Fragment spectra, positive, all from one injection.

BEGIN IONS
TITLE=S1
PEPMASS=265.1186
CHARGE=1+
83.061 3 C4H7N2+
84.045 19 C4H6NO+
91.054 14 C7H7+ benzyl/tropylium
101.071 3 C4H9N2O+
129.066 15 C5H9N2O2+
130.050 100 C5H8NO3+ (piece *C(CCC(N)=O)C(=O)O)
131.054 7
136.076 16 C8H10NO+ (piece *NC(=O)Cc1ccccc1)
147.077 11 C5H11N2O3+ (piece *NC(CCC(N)=O)C(=O)O)
END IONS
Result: Level 2: Phenylacetylglutamine | C13H16N2O4 | [M+H]+ | NC(=O)CCC(NC(=O)Cc1ccccc1)C(=O)O. Elutes at 1.9 min.

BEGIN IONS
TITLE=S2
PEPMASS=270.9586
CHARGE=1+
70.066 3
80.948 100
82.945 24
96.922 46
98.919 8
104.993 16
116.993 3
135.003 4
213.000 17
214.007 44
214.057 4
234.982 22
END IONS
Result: Unassigned. Elutes at 0.3 min.

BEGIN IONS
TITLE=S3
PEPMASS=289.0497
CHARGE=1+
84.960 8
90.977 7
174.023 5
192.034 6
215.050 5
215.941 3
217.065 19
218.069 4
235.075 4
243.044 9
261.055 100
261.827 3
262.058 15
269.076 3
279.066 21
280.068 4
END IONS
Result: Unknown. Elutes at 1.0 min.

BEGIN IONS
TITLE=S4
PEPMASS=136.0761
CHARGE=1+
87.100 4
91.054 100 C7H7+ (CH3NO lost)
92.050 3
92.058 8
94.040 5
109.065 3
110.035 14
118.065 3
119.017 3
119.036 10
119.049 65 C8H7O+ (NH3 lost)
120.053 7
136.076 86 precursor
END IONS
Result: Ion formula C8H10NO+; adduct and structure open. Elutes at 0.3 min.

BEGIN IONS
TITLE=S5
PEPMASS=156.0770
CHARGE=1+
79.021 10
83.061 3 C4H7N2+ (piece *Cc1cnc[nH]1)
95.060 6 C5H7N2+ (CH3NO2 lost)
110.072 100 C5H8N3+ histidine immonium
111.075 6
156.077 20 precursor
END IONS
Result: histidine, C6H9N3O2, [M+H]+, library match (level 2). SMILES NC(Cc1cnc[nH]1)C(=O)O. Elutes at 0.3 min.

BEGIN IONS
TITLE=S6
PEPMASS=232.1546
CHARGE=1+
60.081 8 C3H10N+
85.029 100 C4H5O2+
86.032 3
173.081 15 C8H13O4+ (C3H9N lost)
232.154 39 precursor
END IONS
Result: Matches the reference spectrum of CAR 4:0: C11H21NO4, ion [M+H]+. Elutes at 0.6 min.

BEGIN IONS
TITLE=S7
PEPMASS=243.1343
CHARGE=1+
69.070 9 C5H9+
84.045 27 C4H6NO+
85.049 6
97.065 10 C6H9O+
114.092 14 C6H12NO+
129.066 7 C5H9N2O2+
130.050 100 C5H8NO3+
147.077 9 C5H11N2O3+ (C6H8O lost)
237.996 7
END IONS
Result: Ion C11H19N2O4+, likely [M+H]+ of C11H18N2O4; structure open. Likely class: Carboxylic acids and derivatives. Elutes at 2.1 min.

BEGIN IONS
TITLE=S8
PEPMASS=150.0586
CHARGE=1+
56.050 99 C3H6N+ (C2H6O2S lost)
57.053 4
61.011 30 C2H5S+ (C3H7NO2 lost)
74.024 5 C2H4NO2+ (C3H8S lost)
74.060 8 C3H8NO+ (C2H4OS lost)
82.945 4
84.045 4 C4H6NO+ (CH6OS lost)
86.060 12
87.026 11 C4H7S+ (CH5NO2 lost)
100.024 7
102.055 31 C4H8NO2+ (CH4S lost)
104.053 100 C4H10NS+ (CH2O2 lost)
105.004 3
105.056 5
120.004 5
128.020 17
133.032 78 C5H9O2S+ (NH3 lost)
134.036 4
150.059 13 precursor
END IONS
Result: C5H11NO2S, seen as [M+H]+. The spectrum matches Methionine, CSCCC(N)C(=O)O (MSI level 2). Elutes at 0.3 min.

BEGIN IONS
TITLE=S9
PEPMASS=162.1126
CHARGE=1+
55.018 1 C3H3O+
58.066 4 C3H8N+
58.995 1
60.081 17 C3H10N+
62.982 1
69.034 1 C4H5O+ (C3H11NO2 lost)
73.011 4
76.022 1
84.960 5
85.029 6 C4H5O2+ (C3H11NO lost)
99.026 1
102.091 5 C5H12NO+ (C2H4O2 lost)
103.039 23 C4H7O3+ (C3H9N lost)
105.001 1
116.053 1
117.055 2 C5H9O3+ (C2H7N lost)
120.003 1
120.081 1
128.951 2
145.032 6
147.048 2
162.113 100 precursor
END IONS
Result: Ion formula C7H16NO3+; adduct and structure open. Elutes at 0.4 min.

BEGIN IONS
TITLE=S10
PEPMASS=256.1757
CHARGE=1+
89.060 100 C4H9O2+ (piece *CCOCCO)
90.063 6
133.086 72 C6H13O3+ (piece *CCOCCOCCO)
134.090 3
151.097 5 C6H15O4+ (piece *OCCOCCOCCO)
176.933 5
177.112 8 C8H17O4+ (piece *CCOCCOCCOCCO)
186.994 3
195.123 5 C8H19O5+ (piece *OCCOCCOCCOCCO)
239.149 65 C10H23O6+ (NH3 lost)
240.152 8
END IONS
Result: pentaethylene glycol, OCCOCCOCCOCCOCCO; C10H22O6, [M+NH4]+. No standard was run. Elutes at 0.9 min.
Candidates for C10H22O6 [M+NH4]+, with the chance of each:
  pentaethylene glycol, OCCOCCOCCOCCOCCO: 0.90
  something else: 0.10

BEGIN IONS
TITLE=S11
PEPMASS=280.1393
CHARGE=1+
72.081 23 C4H10N+
84.081 8 C5H10N+
97.029 7 C5H5O2+
102.091 4 C5H12NO+
118.086 25 C5H12NO2+
120.004 4
127.039 6 C6H7O3+
130.087 14 C6H12NO2+
143.058 4
150.078 6
162.050 12
164.030 8
174.969 5
196.097 4 C10H14NO3+ (CH8O4 lost)
198.113 11 C10H16NO3+ (CH6O4 lost)
216.123 50 C10H18NO4+ (CH2O2 + H2O lost)
217.127 6
234.134 11 C10H20NO5+ (CH2O2 lost)
244.118 39 C11H18NO5+ (2 H2O lost)
245.122 5
262.129 100 C11H20NO6+ (H2O lost)
263.132 13
END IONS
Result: Ion C11H22NO7+, likely [M+H]+ of C11H21NO7; structure open. Elutes at 0.3 min.
Candidates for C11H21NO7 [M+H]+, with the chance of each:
  N-(1-Deoxy-1-fructosyl)valine, CC(C)C(NCC1(O)OC(CO)C(O)C1O)C(=O)O: 0.16
  CC(C)C(NCC(=O)C(O)C(O)C(O)CO)C(=O)O: 0.08
  N-(1-deoxy-fructopyranos-1-yl)-valine betaine, CC(C)C(NCC1(O)OCC(O)C(O)C1O)C(=O)O: 0.07
  something else: 0.69

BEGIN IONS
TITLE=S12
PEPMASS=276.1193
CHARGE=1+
60.045 29 C2H6NO+
70.066 4
80.948 20
82.945 16
84.045 38 C4H6NO+
84.081 23 C5H10N+
86.097 9 C5H12N+
101.071 6 C4H9N2O+
102.055 5 C4H8NO2+
110.072 7 C5H8N3+
129.103 24 C6H13N2O+
130.050 100 C5H8NO3+
130.087 5 C6H12NO2+
131.053 6
147.077 62 C5H11N2O3+
147.113 3
148.061 5 C5H10NO4+
148.080 5
162.050 16 C4H8N3O4+
168.066 3
175.119 8
276.119 7 precursor
END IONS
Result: Ion formula C10H18N3O6+; adduct and structure open. Elutes at 0.3 min.

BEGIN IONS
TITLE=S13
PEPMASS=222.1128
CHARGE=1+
58.066 67 C3H8N+
60.081 8 C3H10N+
61.040 8
91.054 13 C7H7+
93.070 29 C7H9+
113.964 10
119.049 51 C8H7O+
120.081 29 C8H10N+
121.065 17 C8H9O+
135.044 17 C8H7O2+ (C4H9NO lost)
137.965 7
141.959 11
155.975 26
156.983 10
163.039 14 C9H7O3+ (C3H9N lost)
165.055 24 C9H9O3+ (C3H7N lost)
166.087 12 C9H12NO2+ (C3H4O lost)
177.957 32
178.123 53 C11H16NO+ (CO2 lost)
179.126 6
200.973 16
222.113 100 precursor
END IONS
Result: Ion formula C12H16NO3+; adduct and structure open. Elutes at 0.9 min.

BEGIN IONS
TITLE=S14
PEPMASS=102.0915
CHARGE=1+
56.965 5
57.034 3 C3H5O+ (C2H7N lost)
57.070 49 C4H9+ (CH3NO lost)
58.074 3
60.045 4 C2H6NO+ (C3H6 lost)
67.055 4 C5H7+ (H2O + NH3 lost)
73.053 3
79.018 3
84.081 16 C5H10N+ (H2O lost)
84.960 4
85.029 2
85.065 7 C5H9O+ (NH3 lost)
88.023 2
97.008 4
102.092 100 precursor
END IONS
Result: Ion formula C5H12NO+; adduct and structure open. Possibly formed in the source. Elutes at 0.7 min.

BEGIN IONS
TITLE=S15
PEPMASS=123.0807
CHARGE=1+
56.965 15
70.013 17
79.018 100 C5H3O+ (C3H8 lost)
88.023 42
100.024 5
123.081 21 precursor
END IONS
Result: Ion C8H11O+, likely [M+H]+ of C8H10O; structure open. Elutes at 2.0 min.

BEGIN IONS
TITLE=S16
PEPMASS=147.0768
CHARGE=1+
84.045 100 C4H6NO+ (CH5NO2 lost)
84.081 15
85.048 4
101.071 7 C4H9N2O+ (CH2O2 lost)
102.055 6 C4H8NO2+ (CH3NO lost)
104.071 5
130.050 88 C5H8NO3+ (NH3 lost)
130.087 6
131.054 5
147.077 5 precursor
END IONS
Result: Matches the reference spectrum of Glutamine. Formula C5H10N2O3, ion [M+H]+, structure N=C(O)CCC(N)C(=O)O. Co-elutes with S12, which gives this ion as a fragment: possibly formed in the source. Elutes at 0.3 min.

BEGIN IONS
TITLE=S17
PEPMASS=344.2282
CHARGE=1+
89.060 100 C4H9O2+ (piece *CCOCCO)
90.063 5
133.086 60 C6H13O3+ (piece *CCOCCOCCO)
134.090 4
177.113 9 C8H17O4+ (piece *CCOCCOCCOCCO)
327.201 22 C14H31O8+ (NH3 lost)
328.205 4
END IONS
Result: heptaethylene glycol, OCCOCCOCCOCCOCCOCCOCCO; C14H30O8, [M+NH4]+. No standard was run. Elutes at 2.2 min.
Candidates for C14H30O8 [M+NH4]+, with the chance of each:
  heptaethylene glycol, OCCOCCOCCOCCOCCOCCOCCO: 0.96
  something else: 0.04

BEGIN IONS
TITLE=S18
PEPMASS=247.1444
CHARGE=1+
60.081 58 C3H10N+ protonated trimethylamine
85.029 3
144.081 6 C10H10N+
146.060 41 C9H8NO+
147.064 4
188.071 100 C11H10NO2+ (C3H9N lost)
189.074 11
224.928 4
247.144 4 precursor
END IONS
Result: [M+H]+, C14H18N2O2, C[N+](C)(C)C(Cc1c[nH]c2ccccc12)C(=O)[O-], Hypaphorine [level 2]. Elutes at 1.6 min.

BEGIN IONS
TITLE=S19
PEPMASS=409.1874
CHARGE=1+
50.033 3
95.118 4
127.893 4
146.061 11 C9H8NO+
155.038 4
188.071 100 C11H10NO2+
189.075 13
205.098 25 C11H13N2O2+
206.101 4
234.760 4
251.158 4
291.027 5
END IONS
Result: Ion formula C22H25N4O4+; adduct and structure open. Elutes at 1.0 min.
Candidates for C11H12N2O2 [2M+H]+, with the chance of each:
  Tryptophan, NC(Cc1c[nH]c2ccccc12)C(=O)O: 0.30
  something else: 0.70

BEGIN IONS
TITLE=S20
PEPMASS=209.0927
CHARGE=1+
59.050 9
74.024 18 C2H4NO2+
80.948 17
82.945 9
87.044 25
89.060 7
94.065 100 C6H8N+
95.069 6
99.008 13 C4H3O3+
103.039 22
118.065 12 C8H8N+ (C2H5NO3 lost)
120.045 24 C7H6NO+ (C3H7NO2 lost)
129.019 7
136.076 36 C8H10NO+ (C2H3NO2 lost)
146.060 64 C9H8NO+ (CH5NO2 lost)
147.064 8
150.055 29 C8H8NO2+ (C2H5NO lost)
163.096 13
164.071 11 C9H10NO2+ (CH3NO lost)
174.055 37 C10H8NO2+ (H2O + NH3 lost)
192.066 56 C10H10NO3+ (NH3 lost)
192.102 6
END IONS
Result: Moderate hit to Kynurenine, Nc1ccccc1C(=O)CC(N)C(=O)O; C10H12N2O3 as [M+H]+. The formula is firmer than the structure. Elutes at 0.5 min.

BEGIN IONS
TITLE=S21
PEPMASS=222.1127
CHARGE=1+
58.066 56 C3H8N+
59.073 6
60.081 7 C3H10N+
91.054 15 C7H7+
93.070 16 C7H9+
113.964 12
119.049 50 C8H7O+
120.053 6
121.065 13 C8H9O+
135.044 12 C8H7O2+ (C4H9NO lost)
137.965 11
141.959 13
155.975 27
156.983 11
159.969 11
163.039 12 C9H7O3+ (C3H9N lost)
165.055 34 C9H9O3+ (C3H7N lost)
174.994 7
177.957 12
178.123 55 C11H16NO+ (CO2 lost)
200.973 20
222.113 100 precursor
END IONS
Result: Ion formula C12H16NO3+; adduct and structure open. Elutes at 1.7 min.

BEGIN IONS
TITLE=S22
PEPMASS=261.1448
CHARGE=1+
84.045 34 C4H6NO+
86.097 100 C5H12N+
87.100 5
130.050 17 C5H8NO3+
132.102 73 C6H14NO2+
133.106 4
198.113 16 C10H16NO3+ (CH5NO2 lost)
244.118 17 C11H18NO5+ (NH3 lost)
261.145 19 precursor
END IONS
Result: [M+H]+ of gamma-Glutamylleucine (C11H20N2O5); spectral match. C(N)(CCC(O)=NC(CC(C)C)C(=O)O)C(=O)O Regioisomers cannot be ruled out by MS2. Elutes at 1.1 min.

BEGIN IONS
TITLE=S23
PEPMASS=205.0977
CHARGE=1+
118.065 7 C8H8N+ (C3H5NO2 lost)
132.081 5 C9H10N+ (C2H3NO2 lost)
144.081 13 C10H10N+ (CH3NO2 lost)
146.060 79 C9H8NO+ (C2H5NO lost)
147.064 8
159.092 8 C10H11N2+ (CH2O2 lost)
170.060 4 C11H8NO+ (H2O + NH3 lost)
188.071 100 C11H10NO2+ (NH3 lost)
189.074 12
END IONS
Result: [M+H]+, C11H12N2O2, NC(Cc1c[nH]c2ccccc12)C(=O)O, Tryptophan [level 2] Alternative with the same formula: O=C(O)CNCc1c[nH]c2ccccc12. Elutes at 1.0 min.

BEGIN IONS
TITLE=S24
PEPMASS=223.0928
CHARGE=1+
60.045 14 C2H6NO+
61.040 100
85.029 13 C4H5O2+
97.029 15 C5H5O2+
104.993 15
116.993 4
126.055 4 C6H8NO2+ (CH7NO4 lost)
127.039 4 C6H7O3+ (CH8N2O3 lost)
144.066 18 C6H10NO3+ (CH5NO3 lost)
152.035 3
162.076 4
END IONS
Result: Ion C7H15N2O6+, likely [M+H]+ of C7H14N2O6; structure open. Elutes at 0.3 min.
Candidates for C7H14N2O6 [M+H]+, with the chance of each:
  NC(=O)NC1OC(CO)C(O)C(O)C1O: 0.49
  something else: 0.51

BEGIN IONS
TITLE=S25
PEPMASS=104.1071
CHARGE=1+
58.066 20 C3H8N+ dimethyliminium
59.069 1
60.045 3 C2H6NO+ (C3H8 lost)
60.081 14 C3H10N+ protonated trimethylamine
61.011 1
62.060 2 C2H8NO+ (C3H6 lost)
86.060 1
104.107 100 precursor
END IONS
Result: Choline, C[N+](C)(C)CCO; C5H14NO, [M]+. No standard was run. Elutes at 0.3 min.
Candidates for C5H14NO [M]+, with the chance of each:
  Choline, C[N+](C)(C)CCO: 0.91
  something else: 0.09
